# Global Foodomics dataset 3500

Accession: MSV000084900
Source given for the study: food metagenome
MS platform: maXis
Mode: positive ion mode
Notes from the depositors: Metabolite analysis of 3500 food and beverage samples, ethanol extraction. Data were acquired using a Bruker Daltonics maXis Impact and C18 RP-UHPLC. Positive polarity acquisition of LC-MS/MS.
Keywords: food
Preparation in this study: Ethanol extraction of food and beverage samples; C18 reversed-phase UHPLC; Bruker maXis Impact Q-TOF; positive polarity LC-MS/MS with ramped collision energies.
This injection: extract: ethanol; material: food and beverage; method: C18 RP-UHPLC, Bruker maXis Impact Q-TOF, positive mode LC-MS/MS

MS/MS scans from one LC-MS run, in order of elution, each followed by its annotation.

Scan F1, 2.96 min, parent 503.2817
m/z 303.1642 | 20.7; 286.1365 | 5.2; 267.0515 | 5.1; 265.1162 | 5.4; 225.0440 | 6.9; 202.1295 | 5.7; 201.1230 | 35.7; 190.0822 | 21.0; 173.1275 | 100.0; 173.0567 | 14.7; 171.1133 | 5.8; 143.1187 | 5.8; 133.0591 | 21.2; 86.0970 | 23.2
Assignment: Likely formula C21H38N6O8 ([M+H]+, ion C21H39N6O8+). Estimated probability 0.95.
Peaks: 86.0970: C5H12N+; 171.1133: C8H15N2O2+; 173.0567: C7H5N6+; 173.1275: C8H17N2O2+; 190.0822: C6H12N3O4+; 201.1230: C9H17N2O3+; 202.1295: C7H16N5O2+; 267.0515: C13H7N4O3+; 303.1642: C12H23N4O5+

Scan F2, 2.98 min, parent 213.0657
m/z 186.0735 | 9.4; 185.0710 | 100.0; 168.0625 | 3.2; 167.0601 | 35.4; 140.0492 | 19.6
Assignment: Likely formula C12H8N2O2 ([M+H]+, ion C12H9N2O2+). Estimated probability 1.00.
Peaks: 140.0492: C10H6N+; 167.0601: C11H7N2+; 185.0710: C11H9N2O+
Ranked candidates for C12H8N2O2 [M+H]+: 9H-pyrido[3,4-b]indole-3-carboxylic acid, O=C(O)c1cc2c(cn1)[nH]c1ccccc12 (0.24); 1,6-Phenazinediol, O=c1cccc2[nH]c3c(O)cccc3nc1-2 (0.05); not listed (0.71)

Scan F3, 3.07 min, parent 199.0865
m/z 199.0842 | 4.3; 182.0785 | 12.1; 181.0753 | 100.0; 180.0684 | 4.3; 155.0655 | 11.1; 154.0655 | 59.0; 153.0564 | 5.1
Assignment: Likely formula C12H10N2O ([M+H]+, ion C12H11N2O+). Estimated probability 0.99.
Peaks: 154.0655: C11H8N+; 181.0753: C12H9N2+; 199.0842: precursor
Ranked candidates for C12H10N2O [M+H]+: OCc1nccc2c1[nH]c1ccccc12 (0.19); 9H-pyrido[3,4-b]indol-3-ylmethanol, OCc1cc2c(cn1)[nH]c1ccccc12 (0.12); not listed (0.69)

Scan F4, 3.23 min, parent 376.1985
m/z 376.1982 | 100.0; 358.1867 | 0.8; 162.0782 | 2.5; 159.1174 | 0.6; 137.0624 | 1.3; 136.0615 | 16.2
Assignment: No confident match or formula.

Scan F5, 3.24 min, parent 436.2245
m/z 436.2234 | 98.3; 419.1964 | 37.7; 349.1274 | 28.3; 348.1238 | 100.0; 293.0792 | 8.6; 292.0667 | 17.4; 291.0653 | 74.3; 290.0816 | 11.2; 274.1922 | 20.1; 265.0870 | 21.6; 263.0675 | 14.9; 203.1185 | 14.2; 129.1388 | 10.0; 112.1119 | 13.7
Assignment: Likely formula C25H29N3O4 ([M+H]+, ion C25H30N3O4+). Estimated probability 0.93.
Peaks: 112.1119: C7H14N+; 129.1388: C7H17N2+; 263.0675: C15H9N3O2+•; 274.1922: C18H26O2+•; 290.0816: C18H12NO3+; 291.0653: C18H11O4+; 293.0792: C18H13O4+; 348.1238: C21H18NO4+; 419.1964: C25H27N2O4+; 436.2234: precursor
Ranked candidates for C25H29N3O4 [M+H]+: Cadabicine, O=C1C=Cc2ccc(O)c(c2)Oc2ccc(cc2)C=CC(=O)NCCCNCCCCN1 (0.28); O=C1C=Cc2ccc(cc2)Oc2cc(ccc2O)C=CC(=O)NCCCNCCCCN1 (in silico) (0.08); not listed (0.64)

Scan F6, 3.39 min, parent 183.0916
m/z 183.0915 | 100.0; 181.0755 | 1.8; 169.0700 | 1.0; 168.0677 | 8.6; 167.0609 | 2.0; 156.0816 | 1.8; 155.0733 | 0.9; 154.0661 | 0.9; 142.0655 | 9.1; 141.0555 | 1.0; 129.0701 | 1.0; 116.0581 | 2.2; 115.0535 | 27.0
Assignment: The ion is C12H11N2+. Estimated probability 1.00.
Peaks: 115.0535: C9H7+; 142.0655: C10H8N+; 167.0609: C11H7N2+; 168.0677: C11H8N2+•; 183.0915: precursor

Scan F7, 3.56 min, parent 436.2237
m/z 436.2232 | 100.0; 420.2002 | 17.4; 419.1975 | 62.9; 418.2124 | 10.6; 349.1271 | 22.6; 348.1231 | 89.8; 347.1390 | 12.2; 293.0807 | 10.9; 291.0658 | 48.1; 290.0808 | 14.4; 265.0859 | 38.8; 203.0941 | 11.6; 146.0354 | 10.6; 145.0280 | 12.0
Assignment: Likely formula C25H29N3O4 ([M+H]+, ion C25H30N3O4+). Estimated probability 0.98.
Peaks: 145.0280: C9H5O2+; 146.0354: C7H4N3O+; 203.0941: C12H13NO2+•; 265.0859: C17H13O3+; 290.0808: C18H12NO3+; 291.0658: C18H11O4+; 293.0807: C18H13O4+; 347.1390: C21H19N2O3+; 348.1231: C21H18NO4+; 418.2124: C25H28N3O3+; 436.2232: precursor
Ranked candidates for C25H29N3O4 [M+H]+: Cadabicine, O=C1C=Cc2ccc(O)c(c2)Oc2ccc(cc2)C=CC(=O)NCCCNCCCCN1 (0.28); O=C1C=Cc2ccc(cc2)Oc2cc(ccc2O)C=CC(=O)NCCCNCCCCN1 (in silico) (0.08); not listed (0.64)

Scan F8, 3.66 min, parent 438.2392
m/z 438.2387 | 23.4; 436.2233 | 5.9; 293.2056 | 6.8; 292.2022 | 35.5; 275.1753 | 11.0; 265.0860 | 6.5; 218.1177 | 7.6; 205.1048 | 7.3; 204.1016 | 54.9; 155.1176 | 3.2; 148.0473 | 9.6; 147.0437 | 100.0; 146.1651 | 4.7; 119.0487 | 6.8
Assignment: Tentative: Dicoumaroyl Spermidine (C25H31N3O4, [M+H]+), O=C(C=Cc1ccc(O)cc1)NCCCCNCCCNC(=O)C=Cc1ccc(O)cc1, or a close isomer.
Peaks: 119.0487: C8H7O+; 146.1651: C7H20N3+; 147.0437: C9H7O2+; 204.1016: C12H14NO2+; 275.1753: C16H23N2O2+; 292.2022: C16H26N3O2+; 438.2387: precursor

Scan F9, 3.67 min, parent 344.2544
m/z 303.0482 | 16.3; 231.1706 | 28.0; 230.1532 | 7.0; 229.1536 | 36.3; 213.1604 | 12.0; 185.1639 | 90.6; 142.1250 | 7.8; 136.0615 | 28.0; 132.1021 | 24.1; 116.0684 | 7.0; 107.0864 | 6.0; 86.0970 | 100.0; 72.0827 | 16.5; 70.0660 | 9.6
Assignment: Likely formula C17H33N3O4 ([M+H]+, ion C17H34N3O4+). Likely class: Polypeptides. Estimated probability 0.94.
Peaks: 70.0660: C4H8N+; 86.0970: C5H12N+; 132.1021: C6H14NO2+; 185.1639: C10H21N2O+; 229.1536: C11H21N2O3+; 230.1532: C15H20NO+; 231.1706: C11H23N2O3+

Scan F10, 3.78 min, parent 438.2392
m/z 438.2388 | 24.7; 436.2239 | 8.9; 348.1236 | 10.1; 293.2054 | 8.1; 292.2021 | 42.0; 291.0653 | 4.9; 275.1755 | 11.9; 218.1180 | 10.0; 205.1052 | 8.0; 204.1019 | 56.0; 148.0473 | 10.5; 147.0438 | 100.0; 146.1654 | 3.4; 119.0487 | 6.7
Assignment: Formula C25H31N3O4, ion [M+H]+. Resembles Dicoumaroyl Spermidine (O=C(C=Cc1ccc(O)cc1)NCCCCNCCCNC(=O)C=Cc1ccc(O)cc1) but not peak for peak; possibly an isomer.
Peaks: 119.0487: C8H7O+; 146.1654: C7H20N3+; 147.0438: C9H7O2+; 204.1019: C12H14NO2+; 275.1755: C16H23N2O2+; 292.2021: C16H26N3O2+; 438.2388: precursor

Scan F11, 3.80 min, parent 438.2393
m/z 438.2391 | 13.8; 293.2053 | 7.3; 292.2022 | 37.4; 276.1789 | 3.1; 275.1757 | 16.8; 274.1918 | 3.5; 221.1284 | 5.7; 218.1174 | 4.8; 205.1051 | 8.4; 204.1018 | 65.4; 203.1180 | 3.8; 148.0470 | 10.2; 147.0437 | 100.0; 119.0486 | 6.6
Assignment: Putatively Dicoumaroyl Spermidine (C25H31N3O4, [M+H]+): O=C(C=Cc1ccc(O)cc1)NCCCCNCCCNC(=O)C=Cc1ccc(O)cc1.
Peaks: 119.0486: C8H7O+ (piece *C=Cc1ccc(O)cc1); 147.0437: C9H7O2+ coumaroyl acylium; 203.1180: C12H15N2O+; 204.1018: C12H14NO2+ (piece *CCCNC(=O)C=Cc1ccc(O)cc1); 221.1284: C12H17N2O2+ (piece *NCCCNC(=O)C=Cc1ccc(O)cc1); 275.1757: C16H23N2O2+; 292.2022: C16H26N3O2+; 438.2391: precursor

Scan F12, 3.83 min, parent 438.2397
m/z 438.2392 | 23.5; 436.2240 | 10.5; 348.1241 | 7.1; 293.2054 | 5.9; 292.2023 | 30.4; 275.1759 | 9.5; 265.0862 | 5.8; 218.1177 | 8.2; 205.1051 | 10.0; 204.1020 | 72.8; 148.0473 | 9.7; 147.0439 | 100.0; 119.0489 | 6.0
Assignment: Level 3: C25H31N3O4 | [M+H]+ | Dicoumaroyl Spermidine or isomer | c1(O)ccc(C=CC(=O)NCCCNCCCCNC(=O)C=Cc2ccc(O)cc2)cc1.
Peaks: 119.0489: C8H7O+; 147.0439: C9H7O2+; 204.1020: C12H14NO2+; 275.1759: C16H23N2O2+; 438.2392: precursor

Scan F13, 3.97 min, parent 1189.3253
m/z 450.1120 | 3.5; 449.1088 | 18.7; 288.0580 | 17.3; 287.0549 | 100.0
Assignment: The ion is C54H61O30+. Estimated probability 0.99.
Peaks: 287.0549: C15H11O6+; 449.1088: C21H21O11+
Ranked candidates for C27H30O15 [2M+H]+: kaempferol-3-O-rutinoside, CC1OC(OCC2OC(Oc3c(-c4ccc(O)cc4)oc4cc(O)cc(O)c4c3=O)C(O)C(O)C2O)C(O)C(O)C1O (0.18); Kaempferol-7-O-neohesperidoside, CC1OC(OC2C(Oc3c(-c4ccc(O)cc4)oc4cc(O)cc(O)c4c3=O)OC(CO)C(O)C2O)C(O)C(O)C1O (0.05); kaempferol 3-O-rhamnoside-7-O-glucoside, CC1OC(Oc2c(-c3ccc(O)cc3)oc3cc(OC4OC(CO)C(O)C(O)C4O)cc(O)c3c2=O)C(O)C(O)C1O (0.04); Kaempferol 7-O-rutinoside, CC1OC(OCC2OC(Oc3cc(O)c4c(=O)c(O)c(-c5ccc(O)cc5)oc4c3)C(O)C(O)C2O)C(O)C(O)C1O (0.04); Kaempferol-3-O-glucoside-3''-rhamnoside, CC1OC(OC2C(O)C(CO)OC(Oc3c(-c4ccc(O)cc4)oc4cc(O)cc(O)c4c3=O)C2O)C(O)C(O)C1O (0.03); not listed (0.66)

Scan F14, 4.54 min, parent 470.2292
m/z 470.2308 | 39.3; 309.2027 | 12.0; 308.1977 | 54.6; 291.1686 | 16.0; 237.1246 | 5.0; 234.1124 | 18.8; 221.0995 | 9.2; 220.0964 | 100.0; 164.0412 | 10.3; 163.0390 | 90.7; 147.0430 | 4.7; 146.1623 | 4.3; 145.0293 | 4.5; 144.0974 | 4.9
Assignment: The ion is C25H32N3O6+. Estimated probability 1.00.
Peaks: 147.0430: C9H7O2+; 163.0390: C9H7O3+; 220.0964: C12H14NO3+; 234.1124: C13H16NO3+; 291.1686: C16H23N2O3+; 308.1977: C18H28O4+•; 470.2308: precursor

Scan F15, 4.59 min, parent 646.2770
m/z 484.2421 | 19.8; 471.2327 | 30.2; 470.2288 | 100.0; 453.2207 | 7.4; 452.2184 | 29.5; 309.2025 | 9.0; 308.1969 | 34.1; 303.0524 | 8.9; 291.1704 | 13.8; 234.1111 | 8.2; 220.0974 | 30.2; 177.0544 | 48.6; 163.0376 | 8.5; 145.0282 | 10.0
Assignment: Likely formula C35H39N3O9 ([M+H]+, ion C35H40N3O9+). Estimated probability 0.96.
Peaks: 145.0282: C9H5O2+; 177.0544: C10H9O3+; 234.1111: C13H16NO3+; 291.1704: C16H23N2O3+; 308.1969: C16H26N3O3+; 484.2421: C26H34N3O6+
Ranked candidates for C35H39N3O9 [M+H]+: COc1cc(C=CC(=O)NCCCN(CCCCNC(=O)C=Cc2ccc(O)c(O)c2)C(=O)C=Cc2ccc(O)c(O)c2)ccc1O (0.27); COc1cc(C=CC(=O)NCCCCN(CCCNC(=O)C=Cc2ccc(O)c(O)c2)C(=O)C=Cc2ccc(O)c(O)c2)ccc1O (in silico) (0.09); not listed (0.64)

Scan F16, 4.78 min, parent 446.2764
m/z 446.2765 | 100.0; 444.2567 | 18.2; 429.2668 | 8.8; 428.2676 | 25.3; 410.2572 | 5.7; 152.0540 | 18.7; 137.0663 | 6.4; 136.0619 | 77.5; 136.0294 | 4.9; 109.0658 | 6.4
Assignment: Unknown.

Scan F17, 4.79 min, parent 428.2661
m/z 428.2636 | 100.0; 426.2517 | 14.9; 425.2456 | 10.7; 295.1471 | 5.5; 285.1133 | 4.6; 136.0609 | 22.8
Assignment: No confident match or formula.

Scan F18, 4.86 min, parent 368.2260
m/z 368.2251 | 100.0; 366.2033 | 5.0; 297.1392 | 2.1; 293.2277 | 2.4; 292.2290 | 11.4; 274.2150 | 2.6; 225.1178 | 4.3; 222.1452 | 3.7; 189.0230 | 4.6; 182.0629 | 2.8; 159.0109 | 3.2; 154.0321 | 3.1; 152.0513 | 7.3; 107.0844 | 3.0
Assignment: No confident match or formula.

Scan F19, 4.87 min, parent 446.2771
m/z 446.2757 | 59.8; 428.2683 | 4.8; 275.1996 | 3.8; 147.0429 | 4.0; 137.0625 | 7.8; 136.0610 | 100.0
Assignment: Unknown.

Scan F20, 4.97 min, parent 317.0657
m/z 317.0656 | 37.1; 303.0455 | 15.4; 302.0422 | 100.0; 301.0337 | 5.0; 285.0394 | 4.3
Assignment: The ion is C16H13O7+. Estimated probability 1.00.
Peaks: 285.0394: C15H9O6+; 301.0337: C15H9O7+; 302.0422: C15H10O7+•; 317.0656: precursor

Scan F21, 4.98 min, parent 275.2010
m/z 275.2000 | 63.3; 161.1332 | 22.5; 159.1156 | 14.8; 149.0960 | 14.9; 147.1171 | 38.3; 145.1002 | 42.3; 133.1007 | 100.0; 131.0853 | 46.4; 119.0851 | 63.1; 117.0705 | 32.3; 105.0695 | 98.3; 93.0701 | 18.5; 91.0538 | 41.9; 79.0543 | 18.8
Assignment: The ion is C18H27O2+. Estimated probability 1.00.
Peaks: 79.0543: C6H7+; 91.0538: C7H7+; 93.0701: C7H9+; 105.0695: C8H9+; 117.0705: C9H9+; 119.0851: C9H11+; 131.0853: C10H11+; 133.1007: C10H13+; 145.1002: C11H13+; 147.1171: C11H15+; 149.0960: C10H13O+; 159.1156: C12H15+; 275.2000: precursor

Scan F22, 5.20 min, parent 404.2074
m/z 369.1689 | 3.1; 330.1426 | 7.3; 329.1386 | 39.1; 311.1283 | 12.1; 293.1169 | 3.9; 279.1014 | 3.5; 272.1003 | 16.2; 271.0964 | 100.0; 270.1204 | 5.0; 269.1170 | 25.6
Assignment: Likely formula C22H26O6 ([M+NH4]+, ion C22H30NO6+). Estimated probability 0.93.
Peaks: 269.1170: C17H17O3+; 271.0964: C16H15O4+; 311.1283: C19H19O4+; 329.1386: C19H21O5+

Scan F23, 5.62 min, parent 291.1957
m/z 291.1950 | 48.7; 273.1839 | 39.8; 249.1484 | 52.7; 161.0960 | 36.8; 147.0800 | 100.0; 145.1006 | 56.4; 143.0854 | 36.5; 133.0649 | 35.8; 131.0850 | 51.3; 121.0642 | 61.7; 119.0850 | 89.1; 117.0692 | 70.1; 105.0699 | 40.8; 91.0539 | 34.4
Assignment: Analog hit: Glechomafuran | Cc1coc2c1CC1OC1(C)CCC1OC1(C)C2 | [M+H]+ | delta +42.0470 | +C3H6. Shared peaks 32, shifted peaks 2. So [M+H]+ of C18H26O3. The link is tentative.
Peaks: 91.0539: C7H7+; 105.0699: C8H9+; 117.0692: C9H9+; 119.0850: C9H11+; 121.0642: C8H9O+; 131.0850: C10H11+; 133.0649: C9H9O+; 143.0854: C11H11+; 145.1006: C11H13+; 147.0800: C10H11O+; 161.0960: C11H13O+; 249.1484: C15H21O3+; 273.1839: C18H25O2+; 291.1950: precursor

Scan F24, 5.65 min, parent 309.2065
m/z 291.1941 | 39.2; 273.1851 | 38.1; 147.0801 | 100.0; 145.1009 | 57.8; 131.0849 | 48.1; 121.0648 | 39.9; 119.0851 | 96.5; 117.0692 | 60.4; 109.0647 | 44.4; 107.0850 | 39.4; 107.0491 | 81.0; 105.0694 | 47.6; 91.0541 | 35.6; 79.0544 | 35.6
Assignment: Level 3: related to the [M+H-H2O]+ ion of FA 18:4+1O, CCC=CCC1C(=O)C=CC1CCCCCCCC(=O)O, with +H2O2 (+34.0055 Da). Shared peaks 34, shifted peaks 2. That gives C18H29O4+. Most simply two hydroxyls across a double bond, position undetermined. The link is tentative.
Peaks: 79.0544: C6H7+; 91.0541: C7H7+; 105.0694: C8H9+; 107.0491: C7H7O+; 107.0850: C8H11+; 109.0647: C7H9O+; 117.0692: C9H9+; 119.0851: C9H11+; 121.0648: C8H9O+; 131.0849: C10H11+; 145.1009: C11H13+; 147.0801: C10H11O+; 273.1851: C18H25O2+; 291.1941: C18H27O3+

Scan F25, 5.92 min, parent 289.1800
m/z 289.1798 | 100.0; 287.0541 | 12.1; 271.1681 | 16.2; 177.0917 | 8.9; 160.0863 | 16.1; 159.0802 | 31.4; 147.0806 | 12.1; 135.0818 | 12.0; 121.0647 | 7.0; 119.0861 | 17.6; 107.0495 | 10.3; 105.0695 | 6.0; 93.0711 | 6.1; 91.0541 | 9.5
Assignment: The ion is C18H25O3+. Estimated probability 1.00.
Peaks: 91.0541: C7H7+; 105.0695: C8H9+; 107.0495: C7H7O+; 119.0861: C9H11+; 121.0647: C8H9O+; 147.0806: C10H11O+; 159.0802: C11H11O+; 271.1681: C18H23O2+; 289.1798: precursor
Ranked candidates for C18H24O3 [M+H]+: Estriol, CC12CCC3c4ccc(O)cc4CCC3C1CC(O)C2O (0.38); 7alpha-hydroxy-17beta-estradiol, CC12CCC3c4ccc(O)cc4CC(O)C3C1CCC2O (0.08); CC12CCC3C4C=CC(=O)CC4=CCC3C1CC(O)C2O (0.05); not listed (0.49)

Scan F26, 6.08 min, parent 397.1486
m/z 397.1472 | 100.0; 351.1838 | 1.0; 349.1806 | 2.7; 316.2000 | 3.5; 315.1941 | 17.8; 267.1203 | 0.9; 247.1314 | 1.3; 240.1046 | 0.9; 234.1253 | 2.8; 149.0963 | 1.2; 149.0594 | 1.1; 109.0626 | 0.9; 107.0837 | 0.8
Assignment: No annotation.

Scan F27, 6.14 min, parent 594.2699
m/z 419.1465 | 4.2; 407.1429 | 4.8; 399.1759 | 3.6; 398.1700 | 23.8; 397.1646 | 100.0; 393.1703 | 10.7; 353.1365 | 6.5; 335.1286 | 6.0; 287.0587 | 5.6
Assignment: Unassigned.

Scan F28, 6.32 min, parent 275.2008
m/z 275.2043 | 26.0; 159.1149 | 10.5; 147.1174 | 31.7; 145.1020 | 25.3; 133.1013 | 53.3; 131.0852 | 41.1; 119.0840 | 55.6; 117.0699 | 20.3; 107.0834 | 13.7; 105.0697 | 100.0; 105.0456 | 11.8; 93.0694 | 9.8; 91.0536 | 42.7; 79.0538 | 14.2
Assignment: The ion is C18H27O2+. Likely class: Fatty Acyls. Estimated probability 1.00.
Peaks: 79.0538: C6H7+; 91.0536: C7H7+; 93.0694: C7H9+; 105.0697: C8H9+; 117.0699: C9H9+; 131.0852: C10H11+; 133.1013: C10H13+; 147.1174: C11H15+

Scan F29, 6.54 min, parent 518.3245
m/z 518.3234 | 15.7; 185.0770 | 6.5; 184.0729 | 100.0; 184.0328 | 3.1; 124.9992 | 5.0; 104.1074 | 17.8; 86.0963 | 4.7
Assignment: Lipid: LPC 18:3 (C26H48NO7P, [M+H]+).
Peaks: 86.0963: C5H12N+; 104.1074: C5H14NO+; 124.9992: C2H6O4P+; 184.0729: C5H15NO4P+; 518.3234: precursor

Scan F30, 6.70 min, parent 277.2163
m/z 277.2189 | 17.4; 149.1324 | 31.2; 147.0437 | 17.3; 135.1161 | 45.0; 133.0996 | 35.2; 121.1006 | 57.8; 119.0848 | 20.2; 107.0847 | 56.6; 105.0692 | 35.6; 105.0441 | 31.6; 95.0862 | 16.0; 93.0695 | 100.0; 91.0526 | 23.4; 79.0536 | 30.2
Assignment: The ion is C18H29O2+. Estimated probability 1.00.
Peaks: 79.0536: C6H7+; 93.0695: C7H9+; 95.0862: C7H11+; 105.0692: C8H9+; 107.0847: C8H11+; 119.0848: C9H11+; 121.1006: C9H13+; 135.1161: C10H15+; 149.1324: C11H17+
